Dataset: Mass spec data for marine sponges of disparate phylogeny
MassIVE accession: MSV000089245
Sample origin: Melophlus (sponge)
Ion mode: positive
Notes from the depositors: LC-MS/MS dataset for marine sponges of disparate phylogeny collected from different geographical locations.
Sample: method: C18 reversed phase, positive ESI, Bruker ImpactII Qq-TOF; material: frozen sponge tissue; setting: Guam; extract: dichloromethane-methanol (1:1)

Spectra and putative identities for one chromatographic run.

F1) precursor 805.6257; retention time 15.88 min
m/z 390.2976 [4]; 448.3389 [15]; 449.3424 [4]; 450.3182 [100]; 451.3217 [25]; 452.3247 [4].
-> Unknown.

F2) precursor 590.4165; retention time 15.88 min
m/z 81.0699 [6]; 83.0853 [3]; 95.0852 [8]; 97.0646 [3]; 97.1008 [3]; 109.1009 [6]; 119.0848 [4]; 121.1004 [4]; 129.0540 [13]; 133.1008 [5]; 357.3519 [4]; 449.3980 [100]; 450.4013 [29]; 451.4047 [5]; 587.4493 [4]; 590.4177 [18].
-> Ion formula C31H61NO7P+; adduct and structure open. Likely class: Glycerophospholipids. (p = 0.95).
Annotated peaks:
- 590.4177: C31H61NO7P+ precursor
- 449.3980: C29H53O3+ (C2H8NO4P lost)
- 133.1008: C10H13+
- 129.0540: C6H9O3+
- 121.1004: C9H13+
- 109.1009: C8H13+
- 95.0852: C7H11+
- 81.0699: C6H9+

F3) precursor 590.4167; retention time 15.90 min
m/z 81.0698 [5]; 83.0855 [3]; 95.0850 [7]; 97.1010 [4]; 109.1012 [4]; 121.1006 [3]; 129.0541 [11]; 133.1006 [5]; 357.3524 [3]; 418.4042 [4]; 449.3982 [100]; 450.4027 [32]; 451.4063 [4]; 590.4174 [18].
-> Ion formula C31H61NO7P+; adduct and structure open. (p = 0.95).
Annotated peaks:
- 590.4174: C31H61NO7P+ precursor
- 449.3982: C29H53O3+ (C2H8NO4P lost)
- 133.1006: C10H13+
- 129.0541: C6H9O3+
- 109.1012: C8H13+
- 95.0850: C7H11+
- 81.0698: C6H9+

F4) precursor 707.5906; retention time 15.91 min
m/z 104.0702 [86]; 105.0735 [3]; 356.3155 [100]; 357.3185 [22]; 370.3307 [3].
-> Not annotated.

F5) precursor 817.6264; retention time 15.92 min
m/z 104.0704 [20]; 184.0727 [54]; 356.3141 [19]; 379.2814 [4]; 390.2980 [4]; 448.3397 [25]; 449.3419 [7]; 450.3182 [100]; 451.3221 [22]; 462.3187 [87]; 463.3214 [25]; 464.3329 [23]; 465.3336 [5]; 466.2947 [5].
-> Unknown.

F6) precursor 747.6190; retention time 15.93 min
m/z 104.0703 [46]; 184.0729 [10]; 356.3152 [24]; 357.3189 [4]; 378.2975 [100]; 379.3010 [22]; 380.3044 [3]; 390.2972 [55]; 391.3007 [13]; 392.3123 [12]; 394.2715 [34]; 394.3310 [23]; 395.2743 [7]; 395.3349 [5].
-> No annotation.

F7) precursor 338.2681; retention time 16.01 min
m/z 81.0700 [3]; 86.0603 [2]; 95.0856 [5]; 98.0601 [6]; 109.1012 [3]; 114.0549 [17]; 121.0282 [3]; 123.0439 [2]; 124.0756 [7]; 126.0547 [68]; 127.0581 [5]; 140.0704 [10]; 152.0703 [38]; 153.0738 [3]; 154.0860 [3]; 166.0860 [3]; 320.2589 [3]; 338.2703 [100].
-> C20H35NO3, [M+H]+, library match (level 2). SMILES CCCCCCCCCCCCCC(=O)c1c(O)c(C)n(C)c1O The spectrum does not place double bonds or branches.
Annotated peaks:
- 338.2703: C20H36NO3+ precursor
- 320.2589: C20H34NO2+ (H2O lost)
- 166.0860: C9H12NO2+ (C11H24O lost)
- 154.0860: C8H12NO2+ (C12H24O lost)
- 152.0703: C8H10NO2+ (C12H26O lost)
- 140.0704: C7H10NO2+ (C13H26O lost)
- 126.0547: C6H8NO2+
- 124.0756: C7H10NO+
- 123.0439: C7H7O2+
- 121.0282: C7H5O2+
- 114.0549: C5H8NO2+
- 109.1012: C8H13+
- 98.0601: C5H8NO+
- 95.0856: C7H11+
- 86.0603: C4H8NO+
- 81.0700: C6H9+

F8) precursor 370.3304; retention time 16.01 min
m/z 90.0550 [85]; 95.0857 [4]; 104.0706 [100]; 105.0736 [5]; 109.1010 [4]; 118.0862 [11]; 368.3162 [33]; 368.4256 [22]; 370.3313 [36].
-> Ion C22H44NO3+, likely [M+H]+ of C22H43NO3; structure open. (p = 0.98).
Annotated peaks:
- 370.3313: C22H44NO3+ precursor
- 118.0862: C5H12NO2+
- 104.0706: C4H10NO2+
- 90.0550: C3H8NO2+

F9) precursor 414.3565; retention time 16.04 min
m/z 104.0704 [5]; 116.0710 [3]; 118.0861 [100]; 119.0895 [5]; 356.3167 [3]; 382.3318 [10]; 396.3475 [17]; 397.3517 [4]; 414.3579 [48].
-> Ion formula C24H48NO4+; adduct and structure open. (p = 1.00).
Annotated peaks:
- 414.3579: C24H48NO4+ precursor
- 396.3475: C24H46NO3+ (H2O lost)
- 382.3318: C23H44NO3+ (CH4O lost)
- 118.0861: C5H12NO2+
- 104.0704: C4H10NO2+

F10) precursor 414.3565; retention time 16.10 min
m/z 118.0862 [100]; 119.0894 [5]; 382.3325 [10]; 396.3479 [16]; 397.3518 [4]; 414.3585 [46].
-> Ion formula C24H48NO4+; adduct and structure open. (p = 1.00).
Annotated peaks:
- 414.3585: C24H48NO4+ precursor
- 396.3479: C24H46NO3+ (H2O lost)
- 382.3325: C23H44NO3+ (CH4O lost)
- 118.0862: C5H12NO2+

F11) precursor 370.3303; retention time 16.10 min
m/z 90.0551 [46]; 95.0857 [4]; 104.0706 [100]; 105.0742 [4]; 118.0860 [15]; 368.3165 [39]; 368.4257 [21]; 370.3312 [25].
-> Ion C22H44NO3+, likely [M+H]+ of C22H43NO3; structure open. (p = 0.98).
Annotated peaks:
- 370.3312: C22H44NO3+ precursor
- 118.0860: C5H12NO2+
- 104.0706: C4H10NO2+
- 90.0551: C3H8NO2+

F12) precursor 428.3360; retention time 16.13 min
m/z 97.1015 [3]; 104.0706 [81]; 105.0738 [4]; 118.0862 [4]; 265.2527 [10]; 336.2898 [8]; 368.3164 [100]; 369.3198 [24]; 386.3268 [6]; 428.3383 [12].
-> Ion C24H46NO5+, likely [M+H]+ of C24H45NO5; structure open. (p = 0.70).
Annotated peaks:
- 428.3383: C24H46NO5+ precursor
- 386.3268: C22H44NO4+ (C2H2O lost)
- 368.3164: C22H42NO3+ (C2H4O2 lost)
- 336.2898: C21H38NO2+ (C3H8O3 lost)
- 265.2527: C18H33O+ (C6H13NO4 lost)
- 104.0706: C4H10NO2+

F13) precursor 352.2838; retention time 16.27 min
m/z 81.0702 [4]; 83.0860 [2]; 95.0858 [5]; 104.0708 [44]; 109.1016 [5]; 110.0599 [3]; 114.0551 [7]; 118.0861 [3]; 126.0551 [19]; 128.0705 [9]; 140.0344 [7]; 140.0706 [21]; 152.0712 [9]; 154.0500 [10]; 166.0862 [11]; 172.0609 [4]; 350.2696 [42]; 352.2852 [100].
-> Ion C21H38NO3+, likely [M+H]+ of C21H37NO3; structure open. (p = 0.84).
Annotated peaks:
- 352.2852: C21H38NO3+ precursor
- 166.0862: C9H12NO2+ (C12H26O lost)
- 154.0500: C7H8NO3+ (C14H30 lost)
- 152.0712: C8H10NO2+
- 140.0706: C7H10NO2+
- 140.0344: C6H6NO3+
- 128.0705: C6H10NO2+
- 126.0551: C6H8NO2+
- 118.0861: C5H12NO2+
- 114.0551: C5H8NO2+
- 110.0599: C6H8NO+
- 109.1016: C8H13+
- 104.0708: C4H10NO2+
- 95.0858: C7H11+
- 83.0860: C6H11+
- 81.0702: C6H9+

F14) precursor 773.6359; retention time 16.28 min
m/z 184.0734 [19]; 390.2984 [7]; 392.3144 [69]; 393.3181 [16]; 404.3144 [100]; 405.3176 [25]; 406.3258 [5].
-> Unknown.

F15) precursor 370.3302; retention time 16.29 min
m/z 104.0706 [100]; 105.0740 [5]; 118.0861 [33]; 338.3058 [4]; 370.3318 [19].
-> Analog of FA 18:1 amide of valine; mass difference -12.0000, -C. Ion C22H44NO3+, neutral C22H43NO3. The link is tentative.
Annotated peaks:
- 370.3318: C22H44NO3+ precursor
- 118.0861: C5H12NO2+
- 104.0706: C4H10NO2+

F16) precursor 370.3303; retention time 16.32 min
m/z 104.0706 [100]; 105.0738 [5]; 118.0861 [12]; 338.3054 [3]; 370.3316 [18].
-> Ion formula C22H44NO3+; adduct and structure open. (p = 1.00).
Annotated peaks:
- 370.3316: C22H44NO3+ precursor
- 118.0861: C5H12NO2+
- 104.0706: C4H10NO2+

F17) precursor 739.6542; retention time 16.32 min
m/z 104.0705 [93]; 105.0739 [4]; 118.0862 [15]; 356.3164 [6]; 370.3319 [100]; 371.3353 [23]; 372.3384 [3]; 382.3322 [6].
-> Ion formula C44H87N2O6+; adduct and structure open. (p = 0.97).
Annotated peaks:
- 382.3322: C23H44NO3+
- 370.3319: C22H44NO3+
- 356.3164: C21H42NO3+
- 118.0862: C5H12NO2+
- 104.0705: C4H10NO2+

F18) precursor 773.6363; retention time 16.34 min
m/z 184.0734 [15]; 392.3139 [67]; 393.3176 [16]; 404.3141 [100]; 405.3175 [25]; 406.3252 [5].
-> Not annotated.

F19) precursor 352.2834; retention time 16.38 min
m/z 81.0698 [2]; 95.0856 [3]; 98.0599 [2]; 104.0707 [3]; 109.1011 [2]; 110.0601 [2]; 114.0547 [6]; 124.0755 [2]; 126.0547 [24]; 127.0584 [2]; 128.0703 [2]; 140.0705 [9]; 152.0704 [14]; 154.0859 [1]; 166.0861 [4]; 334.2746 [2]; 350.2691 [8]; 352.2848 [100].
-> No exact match. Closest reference: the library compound, CCCCCCCCCCCCCCCC(=O)c1c(O)c(C)n(C)c1O ([M+H]+ 366.3003), shifted by -14.0157 (-CH2). So [M+H]+ of C21H37NO3. Reads as one CH2 fewer (demethylated form or lower homolog).
Annotated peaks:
- 352.2848: C21H38NO3+ precursor
- 334.2746: C21H36NO2+ (H2O lost)
- 166.0861: C9H12NO2+ (C12H26O lost)
- 154.0859: C8H12NO2+ (C13H26O lost)
- 152.0704: C8H10NO2+
- 140.0705: C7H10NO2+
- 128.0703: C6H10NO2+
- 126.0547: C6H8NO2+
- 124.0755: C7H10NO+
- 114.0547: C5H8NO2+
- 110.0601: C6H8NO+
- 109.1011: C8H13+
- 98.0599: C5H8NO+
- 95.0856: C7H11+
- 81.0698: C6H9+

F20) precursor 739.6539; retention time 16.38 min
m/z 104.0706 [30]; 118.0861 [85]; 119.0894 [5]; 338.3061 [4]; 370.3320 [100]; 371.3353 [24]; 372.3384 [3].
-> Ion formula C44H87N2O6+; adduct and structure open. (p = 0.97).
Annotated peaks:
- 370.3320: C22H44NO3+
- 118.0861: C5H12NO2+
- 104.0706: C4H10NO2+

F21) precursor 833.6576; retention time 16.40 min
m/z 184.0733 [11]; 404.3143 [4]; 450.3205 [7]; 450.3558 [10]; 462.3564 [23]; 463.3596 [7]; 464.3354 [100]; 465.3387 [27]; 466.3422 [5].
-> Not annotated.

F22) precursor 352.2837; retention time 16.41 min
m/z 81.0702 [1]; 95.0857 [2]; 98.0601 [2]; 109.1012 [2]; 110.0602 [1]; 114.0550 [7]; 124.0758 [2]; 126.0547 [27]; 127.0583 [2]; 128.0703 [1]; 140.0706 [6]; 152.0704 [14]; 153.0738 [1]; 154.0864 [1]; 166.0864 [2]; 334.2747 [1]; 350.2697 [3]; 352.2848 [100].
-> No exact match. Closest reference: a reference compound, CCCCCCCCCCCCCC(=O)c1c(O)c(C)n(C)c1O ([M+H]+ 338.2690), shifted by +14.0157 (+CH2). Ion C21H38NO3+, neutral C21H37NO3. Probably one more CH2 (methylated form or homolog); the site is not known.
Annotated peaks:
- 352.2848: C21H38NO3+ precursor
- 334.2747: C21H36NO2+ (H2O lost)
- 166.0864: C9H12NO2+ (C12H26O lost)
- 154.0864: C8H12NO2+ (C13H26O lost)
- 152.0704: C8H10NO2+
- 140.0706: C7H10NO2+
- 128.0703: C6H10NO2+
- 126.0547: C6H8NO2+
- 124.0758: C7H10NO+
- 114.0550: C5H8NO2+
- 110.0602: C6H8NO+
- 109.1012: C8H13+
- 98.0601: C5H8NO+
- 95.0857: C7H11+
- 81.0702: C6H9+

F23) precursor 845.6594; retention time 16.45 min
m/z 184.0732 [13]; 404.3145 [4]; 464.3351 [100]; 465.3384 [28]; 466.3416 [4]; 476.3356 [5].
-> No annotation.

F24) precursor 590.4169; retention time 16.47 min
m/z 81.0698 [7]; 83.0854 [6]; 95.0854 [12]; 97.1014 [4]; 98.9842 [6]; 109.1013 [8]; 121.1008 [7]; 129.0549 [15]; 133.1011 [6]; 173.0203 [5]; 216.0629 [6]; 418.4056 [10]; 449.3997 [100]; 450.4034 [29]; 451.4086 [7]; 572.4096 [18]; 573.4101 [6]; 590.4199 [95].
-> Ion formula C31H61NO7P+; adduct and structure open. Likely class: Glycerophospholipids. (p = 0.95).
Annotated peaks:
- 590.4199: C31H61NO7P+ precursor
- 449.3997: C29H53O3+ (C2H8NO4P lost)
- 216.0629: C5H15NO6P+
- 173.0203: C3H10O6P+
- 133.1011: C10H13+
- 129.0549: C6H9O3+
- 121.1008: C9H13+
- 109.1013: C8H13+
- 98.9842: H4O4P+
- 97.1014: C7H13+
- 95.0854: C7H11+
- 83.0854: C6H11+
- 81.0698: C6H9+

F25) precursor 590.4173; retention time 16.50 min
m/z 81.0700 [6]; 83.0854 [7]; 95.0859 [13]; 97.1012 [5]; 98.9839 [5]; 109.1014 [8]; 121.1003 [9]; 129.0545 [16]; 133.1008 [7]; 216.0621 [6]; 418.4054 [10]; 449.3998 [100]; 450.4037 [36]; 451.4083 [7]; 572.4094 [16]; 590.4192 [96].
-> Ion C31H61NO7P+, likely [M+H]+ of C31H60NO7P; structure open. (p = 0.94).
Annotated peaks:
- 590.4192: C31H61NO7P+ precursor
- 449.3998: C29H53O3+ (C2H8NO4P lost)
- 418.4054: C28H52NO+ (C3H9O6P lost)
- 216.0621: C5H15NO6P+
- 133.1008: C10H13+
- 129.0545: C6H9O3+
- 121.1003: C9H13+
- 109.1014: C8H13+
- 98.9839: H4O4P+
- 97.1012: C7H13+
- 95.0859: C7H11+
- 83.0854: C6H11+
- 81.0700: C6H9+

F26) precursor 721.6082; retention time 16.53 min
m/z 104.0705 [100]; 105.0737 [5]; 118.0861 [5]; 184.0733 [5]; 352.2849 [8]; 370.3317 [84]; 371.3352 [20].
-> No annotation.

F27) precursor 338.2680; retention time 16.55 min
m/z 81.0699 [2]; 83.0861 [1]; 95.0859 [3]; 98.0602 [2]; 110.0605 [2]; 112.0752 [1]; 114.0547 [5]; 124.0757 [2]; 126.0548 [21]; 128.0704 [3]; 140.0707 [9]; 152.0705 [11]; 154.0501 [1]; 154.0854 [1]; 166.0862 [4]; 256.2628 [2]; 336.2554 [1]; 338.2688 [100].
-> C20H35NO3, [M+H]+, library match (level 2). SMILES CCCCCCCCCCCCCC(=O)c1c(O)c(C)n(C)c1O Chain, branch and double-bond positions are not determined.
Annotated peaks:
- 338.2688: C20H36NO3+ precursor
- 166.0862: C9H12NO2+ (C11H24O lost)
- 154.0854: C8H12NO2+ (C12H24O lost)
- 154.0501: C7H8NO3+ (C13H28 lost)
- 152.0705: C8H10NO2+ (C12H26O lost)
- 140.0707: C7H10NO2+ (C13H26O lost)
- 128.0704: C6H10NO2+
- 126.0548: C6H8NO2+
- 124.0757: C7H10NO+
- 114.0547: C5H8NO2+
- 112.0752: C6H10NO+
- 110.0605: C6H8NO+
- 98.0602: C5H8NO+
- 95.0859: C7H11+
- 83.0861: C6H11+
- 81.0699: C6H9+

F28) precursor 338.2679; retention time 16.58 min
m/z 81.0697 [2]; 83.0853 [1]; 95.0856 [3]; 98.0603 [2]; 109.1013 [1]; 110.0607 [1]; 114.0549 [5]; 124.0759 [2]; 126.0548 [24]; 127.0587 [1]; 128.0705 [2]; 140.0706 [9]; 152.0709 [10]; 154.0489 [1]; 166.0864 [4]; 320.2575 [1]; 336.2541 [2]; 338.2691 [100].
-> C20H35NO3, [M+H]+, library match (level 2). SMILES CCCCCCCCCCCCCC(=O)c1c(O)c(C)n(C)c1O Chain isomers are possible.
Annotated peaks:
- 338.2691: C20H36NO3+ precursor
- 320.2575: C20H34NO2+ (H2O lost)
- 166.0864: C9H12NO2+ (C11H24O lost)
- 154.0489: C7H8NO3+ (C13H28 lost)
- 152.0709: C8H10NO2+ (C12H26O lost)
- 140.0706: C7H10NO2+ (C13H26O lost)
- 128.0705: C6H10NO2+
- 126.0548: C6H8NO2+
- 124.0759: C7H10NO+
- 114.0549: C5H8NO2+
- 110.0607: C6H8NO+
- 109.1013: C8H13+
- 98.0603: C5H8NO+
- 95.0856: C7H11+
- 83.0853: C6H11+
- 81.0697: C6H9+

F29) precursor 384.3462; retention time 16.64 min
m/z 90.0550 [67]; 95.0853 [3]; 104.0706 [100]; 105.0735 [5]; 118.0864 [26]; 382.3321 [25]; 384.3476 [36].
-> Ion formula C23H46NO3+; adduct and structure open. (p = 1.00).
Annotated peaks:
- 384.3476: C23H46NO3+ precursor
- 118.0864: C5H12NO2+
- 104.0706: C4H10NO2+
- 90.0550: C3H8NO2+
